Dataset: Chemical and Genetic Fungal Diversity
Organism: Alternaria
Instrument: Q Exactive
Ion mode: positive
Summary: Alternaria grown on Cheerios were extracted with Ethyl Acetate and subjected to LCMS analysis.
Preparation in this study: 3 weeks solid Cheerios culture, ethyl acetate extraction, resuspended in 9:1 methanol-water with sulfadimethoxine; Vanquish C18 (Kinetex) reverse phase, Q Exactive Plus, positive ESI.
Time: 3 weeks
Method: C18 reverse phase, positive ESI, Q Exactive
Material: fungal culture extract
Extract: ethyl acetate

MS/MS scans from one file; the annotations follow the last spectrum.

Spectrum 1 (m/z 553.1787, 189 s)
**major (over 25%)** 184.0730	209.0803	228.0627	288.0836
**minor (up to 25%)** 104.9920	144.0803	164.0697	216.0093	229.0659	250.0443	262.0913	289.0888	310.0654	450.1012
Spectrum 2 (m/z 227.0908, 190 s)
**major (over 25%)** 151.0749 [C9H11O2+ loss of C2H4O3]	183.1011 [C10H15O3+ loss of CO2]
**minor (up to 25%)** 67.0178	109.0281	109.0646	127.0387	141.0543	152.0783	167.0698 [C9H11O3+ loss of C2H4O2]	177.0542 [C10H9O3+ loss of CH6O2]	183.0652 [C9H11O4+ loss of C2H4O]	184.1044	209.0803 [C11H13O4+ loss of H2O]	227.0907 [C11H15O5+ (precursor)]
Spectrum 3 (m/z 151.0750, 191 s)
**major (over 25%)** 67.0178 [C4H3O+ loss of C5H8O]	81.0697 [C6H9+ loss of C3H2O2]	127.0386	151.0749 [C9H11O2+ (precursor)]
**minor (up to 25%)** 67.0542 [C5H7+ loss of C4H4O2]	68.0211	69.0334 [C4H5O+ loss of C5H6O]	79.0540 [C6H7+ loss of C3H4O2]	95.0853 [C7H11+ loss of C2O2]	105.0696 [C8H9+ loss of CH2O2]	109.0281 [C6H5O2+ loss of C3H6]	109.0645 [C7H9O+ loss of C2H2O]	123.0800 [C8H11O+ loss of CO]	133.0644 [C9H9O+ loss of H2O]
Spectrum 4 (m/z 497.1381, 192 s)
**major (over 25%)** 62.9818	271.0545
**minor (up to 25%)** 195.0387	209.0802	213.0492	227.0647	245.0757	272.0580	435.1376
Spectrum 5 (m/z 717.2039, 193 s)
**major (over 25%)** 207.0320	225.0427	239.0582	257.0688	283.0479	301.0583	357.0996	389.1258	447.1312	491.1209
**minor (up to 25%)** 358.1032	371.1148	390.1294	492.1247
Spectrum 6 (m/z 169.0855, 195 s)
**major (over 25%)** 127.0386 [C6H7O3+ loss of C3H6]	151.0749 [C9H11O2+ loss of H2O]	169.0854 [C9H13O3+ (precursor)]
**minor (up to 25%)** 67.0178 [C4H3O+]	69.0333	81.0697 [C6H9+ loss of C3H4O3]	85.0282 [C4H5O2+ loss of C5H8O]	95.0853	109.0281 [C6H5O2+ loss of C3H8O]	109.0645 [C7H9O+ loss of C2H4O2]	123.0802	127.0750 [C7H11O2+ loss of C2H2O]	152.0784
Spectrum 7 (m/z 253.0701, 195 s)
**major (over 25%)** 131.0489 [C9H7O+]	139.0387 [C7H7O3+]	153.0179 [C7H5O4+]	177.0543 [C10H9O3+ loss of C2H4O3]	179.0697 [C10H11O3+ loss of C2H2O3]	181.0854 [C10H13O3+ loss of C2O3]	183.0284 [C8H7O5+ loss of C4H6O]	191.0698 [C11H11O3+ loss of CH2O3]	203.0335 [C11H7O4+ loss of CH6O2]	207.0650 [C11H11O4+ loss of CH2O2]	207.1496	211.0960	235.0597 [C12H11O5+ loss of H2O]	253.0700 [C12H13O6+ (precursor)]
Spectrum 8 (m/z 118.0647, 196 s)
**major (over 25%)** 72.0806	91.0540 [C7H7+ loss of HCN]	118.0649 [C8H8N+ (precursor)]
**minor (up to 25%)** 53.0387 [C4H5+ loss of C4H3N]	55.0543	57.0700	59.0730	60.0444	92.0575	95.0489	100.1120	105.0446	115.0538
Spectrum 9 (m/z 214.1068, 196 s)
**major (over 25%)** 171.0647 [C8H11O4+ loss of C2H5N]	172.0961 [C8H14NO3+ loss of C2H2O]
**minor (up to 25%)** 57.0700 [C4H9+]	69.0334 [C4H5O+]	85.0645	86.0962	111.0437	153.0541 [C8H9O3+ loss of C2H7NO]	154.0577	172.0682	173.0997	195.0647	196.0681	214.1064 [C10H16NO4+ (precursor)]
Spectrum 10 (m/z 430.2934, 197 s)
**major (over 25%)** 170.1171 [C9H16NO2+]	214.1068 [C10H16NO4+]	216.1225	412.2832 [C26H38NO3+ loss of H2O]
**minor (up to 25%)** 123.1164	161.1319 [C12H17+]	182.1171 [C10H16NO2+]	196.1321 [C11H18NO2+]	209.0804	340.2258 [C22H30NO2+ loss of C4H10O2]	358.2366 [C22H32NO3+ loss of C4H8O]	394.2728 [C26H36NO2+ loss of 2 H2O]	413.2875	430.2941 [C26H40NO4+ (precursor)]
Spectrum 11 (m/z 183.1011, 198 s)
**major (over 25%)** 151.0749 [C9H11O2+ loss of CH4O]	183.1011 [C10H15O3+ (precursor)]
**minor (up to 25%)** 55.0544 [C4H7+]	67.0178 [C4H3O+]	83.0489	93.0333	109.0281 [C6H5O2+ loss of C4H10O]	109.0645	111.0438 [C6H7O2+ loss of C4H8O]	119.0853	123.0437 [C7H7O2+ loss of C3H8O]	127.0387 [C6H7O3+ loss of C4H8]	152.0783	165.0906 [C10H13O2+ loss of H2O]
Spectrum 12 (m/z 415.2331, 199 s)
**major (over 25%)** 58.0653 [C3H8N+]	256.1802 [C16H22N3+]	312.1693 [C18H22N3O2+]
**minor (up to 25%)** 86.0961 [C5H12N+]	119.0851	132.0804 [C9H10N+]	171.1487 [C9H19N2O+]	180.0872	189.1019 [C11H13N2O+]	193.0488	209.0801	217.0968 [C12H13N2O2+]	330.1805 [C18H24N3O3+ loss of C4H7NO]	415.2328 [C22H31N4O4+ (precursor)]

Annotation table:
1 (553.1787): Not annotated.
2 (227.0908): Likely formula C11H14O5 ([M+H]+, ion C11H15O5+). (p = 0.88).
Candidates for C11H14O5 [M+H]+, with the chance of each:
COC1=CC(=O)OC2(C)OCC(C)C(O)=C12: 0.18
Sarracenin, COC(=O)C1=COC2OC3CC1C2C(C)O3: 0.11
COC(=O)C1=COC2OC3OC(C)CC2C13: 0.06
COC(=O)C1=COC(C)C2COC(=O)CC12: 0.03
none of these: 0.62
3 (151.0750): Composition C9H11O2+; not identified further. (p = 0.99)
4 (497.1381): Unknown.
5 (717.2039): No annotation.
6 (169.0855): Composition C9H13O3+; not identified further. (p = 1.00)
7 (253.0701): Composition C12H13O6+; not identified further. (p = 0.98)
8 (118.0647): Composition C8H8N+; not identified further. (p = 1.00)
9 (214.1068): Composition C10H16NO4+; not identified further. (p = 1.00)
10 (430.2934): Level 3: C26H39NO4 | [M+H]+ | CCC(C)c1c(O)c(C(=O)C2C3C(C)CC(C)CC3C=CC2C2(C)OC2C)c(O)n1C or isomer
11 (183.1011): Composition C10H15O3+; not identified further.
12 (415.2331): Formula C22H30N4O4, ion [M+H]+. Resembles Tentoxin (CC(C)CC1NC(=O)C(C)N(C)C(=O)CNC(=O)C(=Cc2ccccc2)N(C)C1=O) but not peak for peak; possibly an isomer.
